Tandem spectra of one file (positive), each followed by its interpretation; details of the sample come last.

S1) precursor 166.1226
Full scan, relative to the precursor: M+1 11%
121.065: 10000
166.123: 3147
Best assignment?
The ion is C10H16NO+. Retention 3.2 min. Energy setting: 35.
Peak assignments: 166.123 C10H16NO+ (precursor); 121.065 C8H9O+ (C2H7N lost)

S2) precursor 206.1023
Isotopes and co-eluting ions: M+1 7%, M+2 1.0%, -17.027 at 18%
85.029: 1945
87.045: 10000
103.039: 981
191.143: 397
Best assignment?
The ion is C8H16NO5+. Retention 3.2 min. Energy setting: 35.
Peak assignments: 103.039 C4H7O3+; 87.045 C4H7O2+; 85.029 C4H5O2+

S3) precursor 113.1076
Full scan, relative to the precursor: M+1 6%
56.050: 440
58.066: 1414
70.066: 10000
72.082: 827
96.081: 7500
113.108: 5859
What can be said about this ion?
Likely formula C6H12N2 ([M+H]+, ion C6H13N2+). Retention 3.2 min. Energy setting: 35.
Peak assignments: 113.108 C6H13N2+ (precursor); 96.081 C6H10N+ (NH3 lost); 72.082 C4H10N+ (C2H3N lost); 70.066 C4H8N+ (C2H5N lost); 58.066 C3H8N+ (C3H5N lost); 56.050 C3H6N+ (C3H7N lost)

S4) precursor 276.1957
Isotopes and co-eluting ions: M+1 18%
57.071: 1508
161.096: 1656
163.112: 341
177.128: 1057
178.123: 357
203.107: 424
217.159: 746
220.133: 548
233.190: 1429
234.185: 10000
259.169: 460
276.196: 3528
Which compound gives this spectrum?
The ion is C17H26NO2+. Retention 3.2 min. Energy setting: 35.
Peak assignments: 276.196 C17H26NO2+ (precursor); 259.169 C17H23O2+ (NH3 lost); 234.185 C15H24NO+ (C2H2O lost); 233.190 C16H25O+ (HNCO lost); 220.133 C13H18NO2+ (C4H8 lost); 217.159 C15H21O+ (C2H5NO lost); 203.107 C13H15O2+ (C4H11N lost); 177.128 C12H17O+ (C5H9NO lost); 161.096 C11H13O+; 57.071 C4H9+
Chance of each structure for C17H25NO2 [M+H]+: 0.10 CC(C)(C)c1cc(C2CC(=O)N2)cc(C(C)(C)C)c1O (in silico); 0.03 3-(3,5-ditert-butyl-2-hydroxyphenyl)prop-2-enamide, CC(C)(C)c1cc(C=CC(N)=O)c(O)c(C(C)(C)C)c1; 0.87 none of these

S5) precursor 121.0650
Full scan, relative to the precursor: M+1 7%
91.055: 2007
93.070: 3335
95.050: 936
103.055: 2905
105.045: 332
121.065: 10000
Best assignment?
The ion is C8H9O+. Retention 3.2 min. Energy setting: 35.
Peak assignments: 121.065 C8H9O+ (precursor); 103.055 C8H7+ (H2O lost); 95.050 C6H7O+ (C2H2 lost); 93.070 C7H9+ (CO lost); 91.055 C7H7+ (CH2O lost)

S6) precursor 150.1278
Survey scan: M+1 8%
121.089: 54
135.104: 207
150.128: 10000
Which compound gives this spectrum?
The ion is C10H16N+. Retention 3.3 min. Energy setting: 35.
Peak assignments: 150.128 C10H16N+ (precursor); 135.104 C9H13N+•; 121.089 C8H11N+•

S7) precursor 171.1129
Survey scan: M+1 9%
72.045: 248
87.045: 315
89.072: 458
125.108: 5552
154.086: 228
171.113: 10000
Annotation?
The ion is C8H15N2O2+. Retention 3.3 min. Energy setting: 35.
Peak assignments: 171.113 C8H15N2O2+ (precursor); 154.086 C8H12NO2+ (NH3 lost); 125.108 C7H13N2+ (CH2O2 lost); 89.072 C3H9N2O+ (C5H6O lost); 87.045 C4H7O2+ (C4H8N2 lost); 72.045 C3H6NO+ (C5H9NO lost)

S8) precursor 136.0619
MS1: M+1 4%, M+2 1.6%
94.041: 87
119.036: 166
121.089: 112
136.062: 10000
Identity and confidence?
The ion is C5H6N5+. Retention 3.3 min. Energy setting: 35.
Peak assignments: 136.062 C5H6N5+ (precursor); 119.036 C5H3N4+ (NH3 lost); 94.041 C4H4N3+ (CH2N2 lost)

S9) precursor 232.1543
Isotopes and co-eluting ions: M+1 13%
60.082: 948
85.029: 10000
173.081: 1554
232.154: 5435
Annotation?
[M]+ of CAR 4:0, C11H22NO4; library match, given at the level the spectrum supports. (acylcarnitine). Retention 3.3 min. Energy setting: 35.
Peak assignments: 232.154 C11H22NO4+ (precursor); 173.081 C8H13O4+ (C3H9N lost); 85.029 C4H5O2+; 60.082 C3H10N+

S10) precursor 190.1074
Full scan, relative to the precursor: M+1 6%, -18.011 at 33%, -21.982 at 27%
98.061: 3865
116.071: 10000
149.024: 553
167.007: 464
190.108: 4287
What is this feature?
The ion is C8H16NO4+. Class: Carboxylic acids and derivatives. Retention 3.4 min. Energy setting: 35.
Peak assignments: 190.108 C8H16NO4+ (precursor); 116.071 C5H10NO2+ (C3H6O2 lost); 98.061 C5H8NO+ (C3H8O3 lost)

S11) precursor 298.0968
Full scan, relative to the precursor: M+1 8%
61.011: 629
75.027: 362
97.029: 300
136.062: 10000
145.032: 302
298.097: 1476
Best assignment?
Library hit: 5'-methylthioadenosine; C11H15N5O3S; [M+H]+; CSCC1OC(n2cnc3c(N)ncnc32)C(O)C1O. (Nucleosides, nucleotides, and analogues > 5-deoxyribonucleosides). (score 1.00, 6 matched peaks). Retention 3.4 min. Energy setting: 35.
Peak assignments: 298.097 C11H16N5O3S+ (precursor); 145.032 C6H9O2S+; 136.062 C5H6N5+ protonated adenine; 97.029 C5H5O2+; 75.027 C3H7S+; 61.011 C2H5S+

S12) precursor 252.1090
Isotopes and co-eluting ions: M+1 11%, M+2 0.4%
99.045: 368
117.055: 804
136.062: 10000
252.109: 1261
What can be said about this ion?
[M+H]+ of Deoxyadenosine (C10H13N5O3); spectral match. Nc1ncnc2c1ncn2C1CC(O)C(CO)O1. Belongs to Nucleosides, nucleotides, and analogues > Purine nucleosides. Retention 3.4 min. Energy setting: 35.
Peak assignments: 252.109 C10H14N5O3+ (precursor); 136.062 C5H6N5+ protonated adenine; 117.055 C5H9O3+ from *C1CC(O)C(CO)O1; 99.045 C5H7O2+

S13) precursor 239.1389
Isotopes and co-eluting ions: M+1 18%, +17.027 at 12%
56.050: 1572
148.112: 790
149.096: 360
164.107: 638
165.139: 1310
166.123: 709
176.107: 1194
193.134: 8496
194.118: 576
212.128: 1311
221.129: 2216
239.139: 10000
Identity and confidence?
The ion is C12H19N2O3+. Retention 3.4 min. Energy setting: 35.
Peak assignments: 239.139 C12H19N2O3+ (precursor); 221.129 C12H17N2O2+ (H2O lost); 212.128 C11H18NO3+ (HCN lost); 194.118 C11H16NO2+ (CH3NO lost); 193.134 C11H17N2O+ (CH2O2 lost); 176.107 C11H14NO+ (CH5NO2 lost); 166.123 C10H16NO+ (C2H3NO2 lost); 165.139 C10H17N2+ (C2H2O3 lost); 164.107 C10H14NO+ (C2H5NO2 lost); 149.096 C10H13O+ (C2H6N2O2 lost); 148.112 C10H14N+ (C2H5NO3 lost); 56.050 C3H6N+

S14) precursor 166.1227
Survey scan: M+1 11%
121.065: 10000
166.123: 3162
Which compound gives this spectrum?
The ion is C10H16NO+. Retention 3.4 min. Energy setting: 35.
Peak assignments: 166.123 C10H16NO+ (precursor); 121.065 C8H9O+ (C2H7N lost)

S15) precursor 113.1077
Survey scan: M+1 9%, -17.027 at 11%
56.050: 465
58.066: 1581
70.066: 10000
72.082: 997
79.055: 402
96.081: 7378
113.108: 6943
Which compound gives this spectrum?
Likely formula C6H12N2 ([M+H]+, ion C6H13N2+). Retention 3.4 min. Energy setting: 35.
Peak assignments: 113.108 C6H13N2+ (precursor); 96.081 C6H10N+ (NH3 lost); 72.082 C4H10N+ (C2H3N lost); 70.066 C4H8N+ (C2H5N lost); 58.066 C3H8N+ (C3H5N lost); 56.050 C3H6N+ (C3H7N lost)

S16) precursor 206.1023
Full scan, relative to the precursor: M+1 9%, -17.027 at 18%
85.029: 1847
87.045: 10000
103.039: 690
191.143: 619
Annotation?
The ion is C8H16NO5+. Retention 3.4 min. Energy setting: 35.
Peak assignments: 103.039 C4H7O3+; 87.045 C4H7O2+; 85.029 C4H5O2+
Chance of each structure for C8H12O5 [M+NH4]+: 0.07 4-(3-oxobutanoyloxy)butanoic acid, CC(=O)CC(=O)OCCCC(=O)O (in silico); 0.03 1,4-dioxan-2-yl 3-oxobutanoate, CC(=O)CC(=O)OC1COCCO1; 0.90 none of these

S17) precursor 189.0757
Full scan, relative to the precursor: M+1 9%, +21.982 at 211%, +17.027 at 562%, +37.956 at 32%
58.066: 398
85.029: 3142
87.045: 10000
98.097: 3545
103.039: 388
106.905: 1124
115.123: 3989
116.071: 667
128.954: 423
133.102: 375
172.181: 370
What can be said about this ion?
The ion is C8H13O5+. Retention 3.4 min. Energy setting: 35.
Peak assignments: 87.045 C4H7O2+; 85.029 C4H5O2+
Chance of each structure for C8H12O5 [M+H]+: 0.07 4-(3-oxobutanoyloxy)butanoic acid, CC(=O)CC(=O)OCCCC(=O)O (in silico); 0.04 2-acetyloxyethyl 3-oxobutanoate, CC(=O)CC(=O)OCCOC(C)=O; 0.89 none of these

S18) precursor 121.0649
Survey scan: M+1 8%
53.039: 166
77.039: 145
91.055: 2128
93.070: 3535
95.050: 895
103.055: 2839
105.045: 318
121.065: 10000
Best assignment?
The ion is C8H9O+. Retention 3.4 min. Energy setting: 35.
Peak assignments: 121.065 C8H9O+ (precursor); 103.055 C8H7+ (H2O lost); 95.050 C6H7O+ (C2H2 lost); 93.070 C7H9+ (CO lost); 91.055 C7H7+ (CH2O lost); 77.039 C6H5+ (C2H4O lost); 53.039 C4H5+ (C4H4O lost)

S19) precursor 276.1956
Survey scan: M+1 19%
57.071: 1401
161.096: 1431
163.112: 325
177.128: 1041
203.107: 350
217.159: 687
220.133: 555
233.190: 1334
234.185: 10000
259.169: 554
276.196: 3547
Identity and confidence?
The ion is C17H26NO2+. Retention 3.4 min. Energy setting: 35.
Peak assignments: 276.196 C17H26NO2+ (precursor); 259.169 C17H23O2+ (NH3 lost); 234.185 C15H24NO+ (C2H2O lost); 233.190 C16H25O+ (HNCO lost); 220.133 C13H18NO2+ (C4H8 lost); 217.159 C15H21O+ (C2H5NO lost); 177.128 C12H17O+ (C5H9NO lost); 161.096 C11H13O+; 57.071 C4H9+

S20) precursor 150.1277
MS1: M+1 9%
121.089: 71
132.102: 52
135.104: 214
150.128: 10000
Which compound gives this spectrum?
The ion is C10H16N+. Retention 3.5 min. Energy setting: 35.
Peak assignments: 150.128 C10H16N+ (precursor); 135.104 C9H13N+•; 121.089 C8H11N+•

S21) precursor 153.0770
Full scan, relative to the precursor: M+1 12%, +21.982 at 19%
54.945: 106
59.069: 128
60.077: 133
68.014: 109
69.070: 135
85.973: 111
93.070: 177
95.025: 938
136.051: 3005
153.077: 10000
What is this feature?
The ion is C6H9N4O+. Retention 3.5 min. Energy setting: 35.
Peak assignments: 153.077 C6H9N4O+ (precursor); 136.051 C6H6N3O+ (NH3 lost); 95.025 C4H3N2O+ (C2H6N2 lost)
Chance of each structure for C6H8N4O [M+H]+: 0.38 4-amino-2-methylpyrimidine-5-carboxamide, Cc1ncc(C(N)=O)c(N)n1; 0.03 2-methyl-6-oxo-1H-pyrimidine-5-carboximidamide, Cc1ncc(C(=N)N)c(=O)[nH]1; 0.59 none of these

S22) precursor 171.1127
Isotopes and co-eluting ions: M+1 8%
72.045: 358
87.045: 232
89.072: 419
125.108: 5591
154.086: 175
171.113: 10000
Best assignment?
Likely formula C8H14N2O2 ([M+H]+, ion C8H15N2O2+). Class: Carboxylic acids and derivatives. Retention 3.5 min. Energy setting: 35.
Peak assignments: 171.113 C8H15N2O2+ (precursor); 125.108 C7H13N2+ (CH2O2 lost); 89.072 C3H9N2O+ (C5H6O lost); 87.045 C4H7O2+ (C4H8N2 lost); 72.045 C3H6NO+ (C5H9NO lost)

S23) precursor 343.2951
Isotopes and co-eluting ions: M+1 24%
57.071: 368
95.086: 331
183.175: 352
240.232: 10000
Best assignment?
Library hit: Lauramidopropyl betaine; C19H38N2O3; [M+H]+; CCCCCCCCCCCC(=O)NCCC[N+](C)(C)CC(=O)[O-]. The spectrum does not place double bonds or branches. Retention 3.5 min. Energy setting: 35.
Peak assignments: 240.232 C15H30NO+; 183.175 C12H23O+; 95.086 C7H11+; 57.071 C4H9+

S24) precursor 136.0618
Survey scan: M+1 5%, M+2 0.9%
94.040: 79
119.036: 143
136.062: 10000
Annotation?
The ion is C5H6N5+. Retention 3.5 min. Energy setting: 35.
Peak assignments: 136.062 C5H6N5+ (precursor); 119.036 C5H3N4+ (NH3 lost); 94.040 C4H4N3+ (CH2N2 lost)

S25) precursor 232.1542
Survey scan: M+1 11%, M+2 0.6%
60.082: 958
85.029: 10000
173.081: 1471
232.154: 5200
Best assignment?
Lipid CAR 4:0 (C11H22NO4, [M]+), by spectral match. Compound class: acylcarnitine. Retention 3.5 min. Energy setting: 35.
Peak assignments: 232.154 C11H22NO4+ (precursor); 173.081 C8H13O4+ (C3H9N lost); 85.029 C4H5O2+; 60.082 C3H10N+

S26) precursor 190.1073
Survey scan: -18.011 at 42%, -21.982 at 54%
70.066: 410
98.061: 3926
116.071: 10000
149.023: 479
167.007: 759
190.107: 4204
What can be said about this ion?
The ion is C8H16NO4+. Class: Carboxylic acids and derivatives. Retention 3.5 min. Energy setting: 35.
Peak assignments: 190.107 C8H16NO4+ (precursor); 116.071 C5H10NO2+ (C3H6O2 lost); 98.061 C5H8NO+ (C3H8O3 lost); 70.066 C4H8N+

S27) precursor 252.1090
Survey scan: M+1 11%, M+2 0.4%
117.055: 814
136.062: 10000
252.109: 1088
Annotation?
Deoxyadenosine, C10H13N5O3, [M+H]+, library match (level 2). SMILES Nc1ncnc2c1ncn2C1CC(O)C(CO)O1 Regioisomers cannot be ruled out by MS2. Compound class: Purine nucleosides. Retention 3.6 min. Energy setting: 35.
Peak assignments: 252.109 C10H14N5O3+ (precursor); 136.062 C5H6N5+ protonated adenine; 117.055 C5H9O3+ from *C1CC(O)C(CO)O1

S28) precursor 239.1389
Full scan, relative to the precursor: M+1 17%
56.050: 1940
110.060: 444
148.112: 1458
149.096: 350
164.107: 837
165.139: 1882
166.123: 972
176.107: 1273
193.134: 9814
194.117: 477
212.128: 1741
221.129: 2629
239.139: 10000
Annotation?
The ion is C12H19N2O3+. Retention 3.6 min. Energy setting: 35.
Peak assignments: 239.139 C12H19N2O3+ (precursor); 221.129 C12H17N2O2+ (H2O lost); 212.128 C11H18NO3+ (HCN lost); 194.117 C11H16NO2+ (CH3NO lost); 193.134 C11H17N2O+ (CH2O2 lost); 176.107 C11H14NO+ (CH5NO2 lost); 166.123 C10H16NO+ (C2H3NO2 lost); 165.139 C10H17N2+ (C2H2O3 lost); 164.107 C10H14NO+ (C2H5NO2 lost); 148.112 C10H14N+ (C2H5NO3 lost); 110.060 C6H8NO+; 56.050 C3H6N+

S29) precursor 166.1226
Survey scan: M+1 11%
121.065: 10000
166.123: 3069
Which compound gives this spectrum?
The ion is C10H16NO+. Retention 3.6 min. Energy setting: 35.
Peak assignments: 166.123 C10H16NO+ (precursor); 121.065 C8H9O+ (C2H7N lost)

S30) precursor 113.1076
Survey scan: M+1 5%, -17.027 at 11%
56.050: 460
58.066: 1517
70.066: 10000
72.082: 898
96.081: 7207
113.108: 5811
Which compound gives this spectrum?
Likely formula C6H12N2 ([M+H]+, ion C6H13N2+). Retention 3.6 min. Energy setting: 35.
Peak assignments: 113.108 C6H13N2+ (precursor); 96.081 C6H10N+ (NH3 lost); 72.082 C4H10N+ (C2H3N lost); 70.066 C4H8N+ (C2H5N lost); 58.066 C3H8N+ (C3H5N lost); 56.050 C3H6N+ (C3H7N lost)

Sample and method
Mass spectrometer: Q Exactive
Method: HILIC positive mode DDA
Material: standard mix of compounds in water
Run type: standard
Sample: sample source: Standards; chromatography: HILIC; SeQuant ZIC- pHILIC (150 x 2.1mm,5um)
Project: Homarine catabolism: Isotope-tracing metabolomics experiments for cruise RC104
